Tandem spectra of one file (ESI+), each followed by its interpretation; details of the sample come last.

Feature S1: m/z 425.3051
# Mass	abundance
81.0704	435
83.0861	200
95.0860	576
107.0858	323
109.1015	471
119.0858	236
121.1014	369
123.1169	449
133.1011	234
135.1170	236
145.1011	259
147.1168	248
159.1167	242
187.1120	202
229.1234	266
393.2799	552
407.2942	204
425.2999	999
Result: Not annotated. It comes off at 11.6 min.

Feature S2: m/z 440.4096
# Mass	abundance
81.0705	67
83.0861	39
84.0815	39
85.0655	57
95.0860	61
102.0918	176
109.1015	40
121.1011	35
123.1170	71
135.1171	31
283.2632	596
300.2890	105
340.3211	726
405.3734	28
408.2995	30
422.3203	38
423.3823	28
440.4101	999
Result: C27H54NO3+; most likely C27H53NO3 as [M+H]+. No structure assigned. (p = 0.93). It comes off at 11.6 min.
Fragment ions: 440.4101 = precursor | 340.3211 = C21H42NO2+ (C6H12O lost) | 300.2890 = C18H38NO2+ (C9H16O lost) | 283.2632 = C18H35O2+ (C9H19NO lost) | 135.1171 = C10H15+ | 123.1170 = C9H15+ | 109.1015 = C8H13+ | 102.0918 = C5H12NO+ | 95.0860 = C7H11+ | 85.0655 = C5H9O+ | 84.0815 = C5H10N+ | 83.0861 = C6H11+ | 81.0705 = C6H9+
Ranked candidates for C27H53NO3 [M+H]+: CCCCCCCCCCCCCCCC(=O)OCCN1C(C)(C)CC(O)CC1(C)C (in silico) (0.20) | not listed (0.80)

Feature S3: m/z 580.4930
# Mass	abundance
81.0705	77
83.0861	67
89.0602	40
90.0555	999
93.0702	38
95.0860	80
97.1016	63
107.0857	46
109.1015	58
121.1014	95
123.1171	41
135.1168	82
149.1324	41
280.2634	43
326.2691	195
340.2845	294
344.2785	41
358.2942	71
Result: C35H66NO5+; most likely C35H65NO5 as [M+H]+. No structure assigned. Likely class: Carboxylic acids and derivatives. (p = 0.97). It comes off at 12.0 min.
Fragment ions: 358.2942 = C20H40NO4+ | 340.2845 = C20H38NO3+ | 326.2691 = C19H36NO3+ | 280.2634 = C18H34NO+ | 149.1324 = C11H17+ | 135.1168 = C10H15+ | 123.1171 = C9H15+ | 109.1015 = C8H13+ | 107.0857 = C8H11+ | 97.1016 = C7H13+ | 95.0860 = C7H11+ | 90.0555 = C3H8NO2+ | 83.0861 = C6H11+ | 81.0705 = C6H9+
Ranked candidates for C35H65NO5 [M+H]+: COC(=O)CNC(=O)CC(CCCCCCCCCCCC(C)C)OC(=O)CCC=CCCCCCCCC(C)C (0.28) | not listed (0.72)

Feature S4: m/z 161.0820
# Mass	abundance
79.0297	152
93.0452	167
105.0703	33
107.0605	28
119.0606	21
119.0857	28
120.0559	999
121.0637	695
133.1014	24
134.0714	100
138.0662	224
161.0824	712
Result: Ion formula C8H9N4+; adduct and structure open. (p = 1.00). It comes off at 11.6 min.
Fragment ions: 161.0824 = precursor | 134.0714 = C7H8N3+ (HCN lost) | 121.0637 = C6H7N3+• | 120.0559 = C6H6N3+ (C2H3N lost) | 93.0452 = C5H5N2+ (C3H4N2 lost) | 79.0297 = C4H3N2+ (C4H6N2 lost)

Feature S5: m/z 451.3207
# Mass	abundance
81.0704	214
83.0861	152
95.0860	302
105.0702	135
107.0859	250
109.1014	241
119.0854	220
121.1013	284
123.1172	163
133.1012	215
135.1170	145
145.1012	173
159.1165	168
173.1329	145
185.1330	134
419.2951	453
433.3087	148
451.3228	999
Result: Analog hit: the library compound | CC(=CCCC(C)C1CCC2(C)C3=CCC4C(C)(C)C(=O)CCC4(C)C3CCC12C)C(=O)O | [M+H]+ | delta -4.0313 | -H4. Formula C30H42O3, [M+H]+. The formula is firmer than the structure. It comes off at 11.7 min.
Fragment ions: 451.3228 = precursor | 185.1330 = C14H17+ | 173.1329 = C13H17+ | 135.1170 = C10H15+ | 123.1172 = C9H15+ | 119.0854 = C9H11+ | 109.1014 = C8H13+ | 107.0859 = C8H11+ | 105.0702 = C8H9+ | 95.0860 = C7H11+ | 83.0861 = C6H11+ | 81.0704 = C6H9+

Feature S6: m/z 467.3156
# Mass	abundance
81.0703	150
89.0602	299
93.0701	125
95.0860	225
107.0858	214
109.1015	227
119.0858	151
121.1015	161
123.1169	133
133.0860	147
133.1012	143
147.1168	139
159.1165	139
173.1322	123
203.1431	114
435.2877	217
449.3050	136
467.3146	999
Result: Ion formula C30H43O4+; adduct and structure open. (p = 1.00). It comes off at 11.5 min.
Fragment ions: 467.3146 = precursor | 449.3050 = C30H41O3+ (H2O lost) | 203.1431 = C14H19O+ | 173.1322 = C13H17+ | 147.1168 = C11H15+ | 123.1169 = C9H15+ | 119.0858 = C9H11+ | 109.1015 = C8H13+ | 107.0858 = C8H11+ | 95.0860 = C7H11+ | 93.0701 = C7H9+ | 81.0703 = C6H9+

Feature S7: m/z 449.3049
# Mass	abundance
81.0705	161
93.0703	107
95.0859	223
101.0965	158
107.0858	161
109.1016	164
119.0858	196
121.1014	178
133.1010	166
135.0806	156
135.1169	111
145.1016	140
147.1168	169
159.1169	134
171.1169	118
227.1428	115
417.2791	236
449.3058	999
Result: Best ion formula, uncertain: C30H41O3+. (p = 0.82). It comes off at 11.5 min.
Fragment ions: 449.3058 = precursor | 417.2791 = C29H37O2+ (CH4O lost) | 227.1428 = C16H19O+ | 171.1169 = C13H15+ | 147.1168 = C11H15+ | 135.1169 = C10H15+ | 119.0858 = C9H11+ | 109.1016 = C8H13+ | 107.0858 = C8H11+ | 101.0965 = C6H13O+ | 95.0859 = C7H11+ | 93.0703 = C7H9+ | 81.0705 = C6H9+

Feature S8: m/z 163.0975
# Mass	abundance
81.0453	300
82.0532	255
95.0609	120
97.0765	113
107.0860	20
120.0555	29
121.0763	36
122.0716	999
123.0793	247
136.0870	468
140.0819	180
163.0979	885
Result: Ion formula C8H11N4+; adduct and structure open. (p = 1.00). It comes off at 11.8 min.
Fragment ions: 163.0979 = precursor | 136.0870 = C7H10N3+ (HCN lost) | 122.0716 = C6H8N3+ (C2H3N lost) | 97.0765 = C5H9N2+ (C3H2N2 lost) | 95.0609 = C5H7N2+ (C3H4N2 lost) | 81.0453 = C4H5N2+ (C4H6N2 lost)

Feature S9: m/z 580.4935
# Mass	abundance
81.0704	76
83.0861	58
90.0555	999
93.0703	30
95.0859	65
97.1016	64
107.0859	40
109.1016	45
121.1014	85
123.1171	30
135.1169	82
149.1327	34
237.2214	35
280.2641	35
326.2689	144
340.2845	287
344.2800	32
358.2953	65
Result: C35H66NO5+; most likely C35H65NO5 as [M+H]+. No structure assigned. Likely class: Carboxylic acids and derivatives. (p = 0.98). It comes off at 11.7 min.
Fragment ions: 358.2953 = C20H40NO4+ | 340.2845 = C20H38NO3+ | 326.2689 = C19H36NO3+ | 135.1169 = C10H15+ | 109.1016 = C8H13+ | 97.1016 = C7H13+ | 95.0859 = C7H11+ | 90.0555 = C3H8NO2+ | 83.0861 = C6H11+ | 81.0704 = C6H9+
Ranked candidates for C35H65NO5 [M+H]+: COC(=O)CNC(=O)CC(CCCCCCCCCCCC(C)C)OC(=O)CCC=CCCCCCCCC(C)C (0.28) | not listed (0.72)

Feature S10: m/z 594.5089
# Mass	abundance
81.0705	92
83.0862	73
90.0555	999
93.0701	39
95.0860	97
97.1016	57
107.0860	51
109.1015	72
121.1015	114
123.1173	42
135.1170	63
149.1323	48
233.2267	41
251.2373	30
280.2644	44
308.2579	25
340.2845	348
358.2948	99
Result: C36H68NO5+; most likely C36H67NO5 as [M+H]+. No structure assigned. Likely class: Carboxylic acids and derivatives. (p = 0.98). It comes off at 11.8 min.
Fragment ions: 358.2948 = C20H40NO4+ | 340.2845 = C20H38NO3+ | 280.2644 = C18H34NO+ | 233.2267 = C17H29+ | 149.1323 = C11H17+ | 135.1170 = C10H15+ | 123.1173 = C9H15+ | 109.1015 = C8H13+ | 107.0860 = C8H11+ | 97.1016 = C7H13+ | 95.0860 = C7H11+ | 90.0555 = C3H8NO2+ | 83.0862 = C6H11+ | 81.0705 = C6H9+
Ranked candidates for C36H67NO5 [M+H]+: COC(=O)CNC(=O)CC(CCCCCCCCCCCC(C)C)OC(=O)CCC=CCCCCCCCCC(C)C (in silico) (0.19) | not listed (0.81)

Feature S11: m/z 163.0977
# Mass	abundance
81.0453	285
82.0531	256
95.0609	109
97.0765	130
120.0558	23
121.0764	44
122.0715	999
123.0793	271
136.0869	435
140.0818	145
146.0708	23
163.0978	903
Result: Ion formula C8H11N4+; adduct and structure open. (p = 1.00). It comes off at 11.9 min.
Fragment ions: 163.0978 = precursor | 136.0869 = C7H10N3+ (HCN lost) | 122.0715 = C6H8N3+ (C2H3N lost) | 121.0764 = C7H9N2+ (CH2N2 lost) | 97.0765 = C5H9N2+ (C3H2N2 lost) | 95.0609 = C5H7N2+ (C3H4N2 lost) | 81.0453 = C4H5N2+ (C4H6N2 lost)

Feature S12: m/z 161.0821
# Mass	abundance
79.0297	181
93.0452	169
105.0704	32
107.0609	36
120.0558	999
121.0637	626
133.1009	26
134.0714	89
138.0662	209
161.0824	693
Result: Ion formula C8H9N4+; adduct and structure open. (p = 1.00). It comes off at 11.8 min.
Fragment ions: 161.0824 = precursor | 134.0714 = C7H8N3+ (HCN lost) | 121.0637 = C6H7N3+• | 120.0558 = C6H6N3+ (C2H3N lost) | 93.0452 = C5H5N2+ (C3H4N2 lost) | 79.0297 = C4H3N2+ (C4H6N2 lost)

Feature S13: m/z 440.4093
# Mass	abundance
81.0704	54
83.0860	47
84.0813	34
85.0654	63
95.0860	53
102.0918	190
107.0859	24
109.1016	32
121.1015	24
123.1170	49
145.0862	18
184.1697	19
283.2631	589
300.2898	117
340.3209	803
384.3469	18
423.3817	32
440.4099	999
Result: C27H54NO3+; most likely C27H53NO3 as [M+H]+. No structure assigned. (p = 0.95). It comes off at 12.0 min.
Fragment ions: 440.4099 = precursor | 340.3209 = C21H42NO2+ (C6H12O lost) | 300.2898 = C18H38NO2+ (C9H16O lost) | 283.2631 = C18H35O2+ (C9H19NO lost) | 123.1170 = C9H15+ | 102.0918 = C5H12NO+ | 95.0860 = C7H11+ | 85.0654 = C5H9O+ | 84.0813 = C5H10N+ | 83.0860 = C6H11+ | 81.0704 = C6H9+
Ranked candidates for C27H53NO3 [M+H]+: CCCCCCCCCCCCCCCC(=O)OCCN1C(C)(C)CC(O)CC1(C)C (in silico) (0.20) | not listed (0.80)

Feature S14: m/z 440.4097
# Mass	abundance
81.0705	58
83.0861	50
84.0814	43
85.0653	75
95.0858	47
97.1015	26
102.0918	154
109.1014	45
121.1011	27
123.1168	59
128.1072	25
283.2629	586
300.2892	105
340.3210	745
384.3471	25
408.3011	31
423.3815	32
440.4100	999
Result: C27H54NO3+; most likely C27H53NO3 as [M+H]+. No structure assigned. (p = 0.94). It comes off at 11.7 min.
Fragment ions: 440.4100 = precursor | 340.3210 = C21H42NO2+ (C6H12O lost) | 300.2892 = C18H38NO2+ (C9H16O lost) | 283.2629 = C18H35O2+ (C9H19NO lost) | 123.1168 = C9H15+ | 109.1014 = C8H13+ | 102.0918 = C5H12NO+ | 95.0858 = C7H11+ | 85.0653 = C5H9O+ | 84.0814 = C5H10N+ | 83.0861 = C6H11+ | 81.0705 = C6H9+
Ranked candidates for C27H53NO3 [M+H]+: CCCCCCCCCCCCCCCC(=O)OCCN1C(C)(C)CC(O)CC1(C)C (in silico) (0.20) | not listed (0.80)

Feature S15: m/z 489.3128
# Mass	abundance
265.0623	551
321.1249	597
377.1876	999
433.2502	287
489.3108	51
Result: C29H46O4P+; most likely C29H45O4P as [M+H]+. No structure assigned. Likely class: Organic phosphoric acids and derivatives. (p = 0.95). It comes off at 11.8 min.
Fragment ions: 489.3108 = precursor | 433.2502 = C25H38O4P+ (C4H8 lost) | 377.1876 = C21H30O4P+ (C8H16 lost) | 321.1249 = C17H22O4P+ (C12H24 lost) | 265.0623 = C13H14O4P+
Ranked candidates for C29H45O4P [M+H]+: bis(2,4-ditert-butylphenyl) methyl phosphate, COP(=O)(Oc1ccc(C(C)(C)C)cc1C(C)(C)C)Oc1ccc(C(C)(C)C)cc1C(C)(C)C (0.30) | Cc1cc(C(C)(C)C)c(OP(=O)(O)Oc2ccc(C(C)(C)C)cc2C(C)(C)C)c(C(C)(C)C)c1 (in silico) (0.08) | not listed (0.62)

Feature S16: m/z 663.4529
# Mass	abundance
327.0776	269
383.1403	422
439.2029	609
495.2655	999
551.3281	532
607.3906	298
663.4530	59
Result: Level 2: Tris(2,4-di-tert-butylphenyl)phosphate | C42H63O4P | [M+H]+ | CC(C)(C)c1ccc(OP(=O)(Oc2ccc(C(C)(C)C)cc2C(C)(C)C)Oc2ccc(C(C)(C)C)cc2C(C)(C)C)c(C(C)(C)C)c1. Class: Organic acids and derivatives > Organic phosphoric acids and derivatives. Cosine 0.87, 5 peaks. It comes off at 12.1 min.
Fragment ions: 663.4530 = precursor | 607.3906 = C38H56O4P+ (C4H8 lost) | 551.3281 = C34H48O4P+ (C8H16 lost) | 495.2655 = C30H40O4P+ (C12H24 lost) | 439.2029 = C26H32O4P+ | 383.1403 = C22H24O4P+

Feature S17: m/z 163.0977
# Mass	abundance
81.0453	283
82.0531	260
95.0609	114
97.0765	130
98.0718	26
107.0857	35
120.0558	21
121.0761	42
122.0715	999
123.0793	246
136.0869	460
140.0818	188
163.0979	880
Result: Ion formula C8H11N4+; adduct and structure open. (p = 1.00). It comes off at 11.7 min.
Fragment ions: 163.0979 = precursor | 136.0869 = C7H10N3+ (HCN lost) | 122.0715 = C6H8N3+ (C2H3N lost) | 121.0761 = C7H9N2+ (CH2N2 lost) | 97.0765 = C5H9N2+ (C3H2N2 lost) | 95.0609 = C5H7N2+ (C3H4N2 lost) | 81.0453 = C4H5N2+ (C4H6N2 lost)

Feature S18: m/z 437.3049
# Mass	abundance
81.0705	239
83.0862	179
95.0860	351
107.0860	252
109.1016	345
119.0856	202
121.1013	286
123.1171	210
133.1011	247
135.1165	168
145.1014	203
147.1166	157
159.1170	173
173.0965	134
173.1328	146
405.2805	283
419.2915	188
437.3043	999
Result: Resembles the [M+H-H2O]+ spectrum of enoxolone (CC1(C(=O)O)CCC2(C)CCC3(C)C(=CC(=O)C4C5(C)CCC(O)C(C)(C)C5CCC43C)C2C1, m/z 453.3363); the precursor differs by -CH4. That gives C29H41O3+. Treat the relationship as a lead only. It comes off at 11.5 min.
Fragment ions: 437.3043 = precursor | 173.1328 = C13H17+ | 147.1166 = C11H15+ | 135.1165 = C10H15+ | 123.1171 = C9H15+ | 119.0856 = C9H11+ | 109.1016 = C8H13+ | 107.0860 = C8H11+ | 95.0860 = C7H11+ | 83.0862 = C6H11+ | 81.0705 = C6H9+

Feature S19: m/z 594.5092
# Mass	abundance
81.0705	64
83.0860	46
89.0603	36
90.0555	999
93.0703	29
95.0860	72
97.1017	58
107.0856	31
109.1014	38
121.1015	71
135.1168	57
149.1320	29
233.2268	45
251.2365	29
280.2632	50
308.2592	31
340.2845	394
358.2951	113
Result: C36H68NO5+; most likely C36H67NO5 as [M+H]+. No structure assigned. Likely class: Carboxylic acids and derivatives. (p = 0.98). It comes off at 12.2 min.
Fragment ions: 358.2951 = C20H40NO4+ | 340.2845 = C20H38NO3+ | 280.2632 = C18H34NO+ | 233.2268 = C17H29+ | 135.1168 = C10H15+ | 97.1017 = C7H13+ | 95.0860 = C7H11+ | 90.0555 = C3H8NO2+ | 83.0860 = C6H11+ | 81.0705 = C6H9+
Ranked candidates for C36H67NO5 [M+H]+: COC(=O)CNC(=O)CC(CCCCCCCCCCCC(C)C)OC(=O)CCC=CCCCCCCCCC(C)C (in silico) (0.19) | not listed (0.81)

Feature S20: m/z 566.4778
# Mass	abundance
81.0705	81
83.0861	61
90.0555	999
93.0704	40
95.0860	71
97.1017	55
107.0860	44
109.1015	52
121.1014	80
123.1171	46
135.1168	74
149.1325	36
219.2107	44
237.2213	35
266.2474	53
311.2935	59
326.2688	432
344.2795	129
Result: C34H64NO5+; most likely C34H63NO5 as [M+H]+. No structure assigned. Likely class: Carboxylic acids and derivatives. (p = 0.99). It comes off at 12.1 min.
Fragment ions: 344.2795 = C19H38NO4+ | 326.2688 = C19H36NO3+ | 311.2935 = C20H39O2+ | 266.2474 = C17H32NO+ | 219.2107 = C16H27+ | 135.1168 = C10H15+ | 123.1171 = C9H15+ | 109.1015 = C8H13+ | 107.0860 = C8H11+ | 97.1017 = C7H13+ | 95.0860 = C7H11+ | 93.0704 = C7H9+ | 90.0555 = C3H8NO2+ | 83.0861 = C6H11+ | 81.0705 = C6H9+
Ranked candidates for C34H63NO5 [M+H]+: COC(=O)CNC(=O)CC(CCCCCCCCCCC(C)C)OC(=O)CCC=CCCCCCCCC(C)C (in silico) (0.14) | not listed (0.86)

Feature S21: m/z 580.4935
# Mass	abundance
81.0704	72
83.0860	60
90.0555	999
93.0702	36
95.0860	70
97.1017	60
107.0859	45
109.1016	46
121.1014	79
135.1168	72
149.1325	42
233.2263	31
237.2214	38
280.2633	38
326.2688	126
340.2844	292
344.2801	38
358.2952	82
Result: C35H66NO5+; most likely C35H65NO5 as [M+H]+. No structure assigned. Likely class: Carboxylic acids and derivatives. (p = 0.99). It comes off at 11.8 min.
Fragment ions: 358.2952 = C20H40NO4+ | 340.2844 = C20H38NO3+ | 326.2688 = C19H36NO3+ | 149.1325 = C11H17+ | 135.1168 = C10H15+ | 109.1016 = C8H13+ | 107.0859 = C8H11+ | 97.1017 = C7H13+ | 95.0860 = C7H11+ | 90.0555 = C3H8NO2+ | 83.0860 = C6H11+ | 81.0704 = C6H9+
Ranked candidates for C35H65NO5 [M+H]+: COC(=O)CNC(=O)CC(CCCCCCCCCCCC(C)C)OC(=O)CCC=CCCCCCCCC(C)C (0.28) | not listed (0.72)

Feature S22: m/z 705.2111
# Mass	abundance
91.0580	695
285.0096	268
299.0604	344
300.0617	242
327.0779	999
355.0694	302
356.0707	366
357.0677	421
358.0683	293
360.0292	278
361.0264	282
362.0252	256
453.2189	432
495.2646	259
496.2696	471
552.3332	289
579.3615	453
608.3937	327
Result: No confident match or formula. It comes off at 12.1 min.

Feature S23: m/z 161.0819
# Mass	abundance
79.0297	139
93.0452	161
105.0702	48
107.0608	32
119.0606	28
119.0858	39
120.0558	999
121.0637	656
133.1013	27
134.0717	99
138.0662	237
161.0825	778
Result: Ion formula C8H9N4+; adduct and structure open. (p = 1.00). It comes off at 11.5 min.
Fragment ions: 161.0825 = precursor | 134.0717 = C7H8N3+ (HCN lost) | 121.0637 = C6H7N3+• | 120.0558 = C6H6N3+ (C2H3N lost) | 93.0452 = C5H5N2+ (C3H4N2 lost) | 79.0297 = C4H3N2+ (C4H6N2 lost)

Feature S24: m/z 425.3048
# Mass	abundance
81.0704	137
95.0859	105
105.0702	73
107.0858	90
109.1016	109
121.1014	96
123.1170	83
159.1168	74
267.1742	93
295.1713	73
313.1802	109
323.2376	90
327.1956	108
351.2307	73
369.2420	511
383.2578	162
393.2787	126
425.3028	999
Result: Ion formula C28H41O3+; adduct and structure open. (p = 0.98). It comes off at 11.7 min.
Fragment ions: 425.3028 = precursor | 393.2787 = C27H37O2+ (CH4O lost) | 383.2578 = C25H35O3+ (C3H6 lost) | 369.2420 = C24H33O3+ (C4H8 lost) | 327.1956 = C21H27O3+ (C7H14 lost) | 323.2376 = C23H31O+ (C5H10O2 lost) | 313.1802 = C20H25O3+ (C8H16 lost) | 267.1742 = C19H23O+ (C9H18O2 lost) | 123.1170 = C9H15+ | 109.1016 = C8H13+ | 107.0858 = C8H11+ | 105.0702 = C8H9+ | 95.0859 = C7H11+ | 81.0704 = C6H9+

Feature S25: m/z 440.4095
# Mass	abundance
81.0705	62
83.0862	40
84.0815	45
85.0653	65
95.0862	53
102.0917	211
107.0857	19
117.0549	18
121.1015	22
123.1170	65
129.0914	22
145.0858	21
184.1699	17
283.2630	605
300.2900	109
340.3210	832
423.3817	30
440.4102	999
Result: C27H54NO3+; most likely C27H53NO3 as [M+H]+. No structure assigned. Likely class: Fatty Acyls. (p = 0.95). It comes off at 12.1 min.
Fragment ions: 440.4102 = precursor | 340.3210 = C21H42NO2+ (C6H12O lost) | 300.2900 = C18H38NO2+ (C9H16O lost) | 283.2630 = C18H35O2+ (C9H19NO lost) | 123.1170 = C9H15+ | 102.0917 = C5H12NO+ | 95.0862 = C7H11+ | 85.0653 = C5H9O+ | 84.0815 = C5H10N+ | 83.0862 = C6H11+ | 81.0705 = C6H9+
Ranked candidates for C27H53NO3 [M+H]+: CCCCCCCCCCCCCCCC(=O)OCCN1C(C)(C)CC(O)CC1(C)C (in silico) (0.20) | not listed (0.80)

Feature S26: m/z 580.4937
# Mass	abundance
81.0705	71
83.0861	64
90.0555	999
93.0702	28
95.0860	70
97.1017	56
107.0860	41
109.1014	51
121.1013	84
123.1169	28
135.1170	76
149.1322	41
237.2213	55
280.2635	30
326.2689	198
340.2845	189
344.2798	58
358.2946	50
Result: C35H66NO5+; most likely C35H65NO5 as [M+H]+. No structure assigned. Likely class: Carboxylic acids and derivatives. (p = 0.98). It comes off at 11.6 min.
Fragment ions: 358.2946 = C20H40NO4+ | 344.2798 = C19H38NO4+ | 340.2845 = C20H38NO3+ | 326.2689 = C19H36NO3+ | 237.2213 = C16H29O+ | 149.1322 = C11H17+ | 135.1170 = C10H15+ | 109.1014 = C8H13+ | 107.0860 = C8H11+ | 97.1017 = C7H13+ | 95.0860 = C7H11+ | 90.0555 = C3H8NO2+ | 83.0861 = C6H11+ | 81.0705 = C6H9+
Ranked candidates for C35H65NO5 [M+H]+: COC(=O)CNC(=O)CC(CCCCCCCCCCCC(C)C)OC(=O)CCC=CCCCCCCCC(C)C (0.28) | not listed (0.72)

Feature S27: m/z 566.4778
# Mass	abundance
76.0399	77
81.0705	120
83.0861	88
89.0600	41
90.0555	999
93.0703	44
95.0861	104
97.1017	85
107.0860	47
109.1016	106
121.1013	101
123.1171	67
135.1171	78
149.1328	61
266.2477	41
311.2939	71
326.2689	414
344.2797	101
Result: C34H64NO5+; most likely C34H63NO5 as [M+H]+. No structure assigned. Likely class: Carboxylic acids and derivatives. (p = 0.97). It comes off at 12.0 min.
Fragment ions: 344.2797 = C19H38NO4+ | 326.2689 = C19H36NO3+ | 311.2939 = C20H39O2+ | 266.2477 = C17H32NO+ | 149.1328 = C11H17+ | 135.1171 = C10H15+ | 123.1171 = C9H15+ | 109.1016 = C8H13+ | 107.0860 = C8H11+ | 97.1017 = C7H13+ | 95.0861 = C7H11+ | 93.0703 = C7H9+ | 90.0555 = C3H8NO2+ | 83.0861 = C6H11+ | 81.0705 = C6H9+ | 76.0399 = C2H6NO2+
Ranked candidates for C34H63NO5 [M+H]+: COC(=O)CNC(=O)CC(CCCCCCCCCCC(C)C)OC(=O)CCC=CCCCCCCCC(C)C (in silico) (0.14) | not listed (0.86)

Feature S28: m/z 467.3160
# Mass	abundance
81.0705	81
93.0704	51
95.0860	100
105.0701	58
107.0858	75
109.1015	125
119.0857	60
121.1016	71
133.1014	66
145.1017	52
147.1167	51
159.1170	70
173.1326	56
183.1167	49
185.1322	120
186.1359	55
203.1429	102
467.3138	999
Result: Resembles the [M+H-H2O]+ spectrum of enoxolone (CC1(C(=O)O)CCC2(C)CCC3(C)C(=CC(=O)C4C5(C)CCC(O)C(C)(C)C5CCC43C)C2C1, m/z 453.3363); the precursor differs by +O -H2. Ion formula C30H43O4+. The link is tentative. It comes off at 11.7 min.
Fragment ions: 467.3138 = precursor | 203.1429 = C14H19O+ | 185.1322 = C14H17+ | 183.1167 = C14H15+ | 173.1326 = C13H17+ | 147.1167 = C11H15+ | 119.0857 = C9H11+ | 109.1015 = C8H13+ | 107.0858 = C8H11+ | 105.0701 = C8H9+ | 95.0860 = C7H11+ | 93.0704 = C7H9+ | 81.0705 = C6H9+

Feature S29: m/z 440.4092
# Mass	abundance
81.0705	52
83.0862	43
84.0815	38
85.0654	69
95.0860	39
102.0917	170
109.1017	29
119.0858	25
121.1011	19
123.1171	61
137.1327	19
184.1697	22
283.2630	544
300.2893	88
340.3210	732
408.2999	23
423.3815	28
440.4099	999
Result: C27H54NO3+; most likely C27H53NO3 as [M+H]+. No structure assigned. (p = 0.95). It comes off at 11.8 min.
Fragment ions: 440.4099 = precursor | 340.3210 = C21H42NO2+ (C6H12O lost) | 300.2893 = C18H38NO2+ (C9H16O lost) | 283.2630 = C18H35O2+ (C9H19NO lost) | 123.1171 = C9H15+ | 102.0917 = C5H12NO+ | 95.0860 = C7H11+ | 85.0654 = C5H9O+ | 84.0815 = C5H10N+ | 83.0862 = C6H11+ | 81.0705 = C6H9+
Ranked candidates for C27H53NO3 [M+H]+: CCCCCCCCCCCCCCCC(=O)OCCN1C(C)(C)CC(O)CC1(C)C (in silico) (0.20) | not listed (0.80)

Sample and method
Source given for the study: environmental samples
Mass spectrometer: Q Exactive
Preparation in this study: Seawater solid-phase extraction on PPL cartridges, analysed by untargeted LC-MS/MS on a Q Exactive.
Material: coastal sea water DOM
Extract: PPL solid-phase extraction
Title: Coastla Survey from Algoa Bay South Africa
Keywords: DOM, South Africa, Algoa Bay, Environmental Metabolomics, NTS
